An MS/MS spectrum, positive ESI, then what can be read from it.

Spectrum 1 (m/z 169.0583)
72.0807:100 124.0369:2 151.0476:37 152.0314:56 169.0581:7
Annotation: The ion is C5H10N2NaO3+. Estimated probability 1.00. tR 0.6 min.
Fragment ions: 72.0807 C4H10N+; 151.0476 C5H8N2NaO2+; 152.0314 C5H7NNaO3+; 169.0581 C5H10N2NaO3+ (precursor)

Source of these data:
Organism: Mus musculus
MS platform: Q Exactive HF
Material: pancreatic islets
Data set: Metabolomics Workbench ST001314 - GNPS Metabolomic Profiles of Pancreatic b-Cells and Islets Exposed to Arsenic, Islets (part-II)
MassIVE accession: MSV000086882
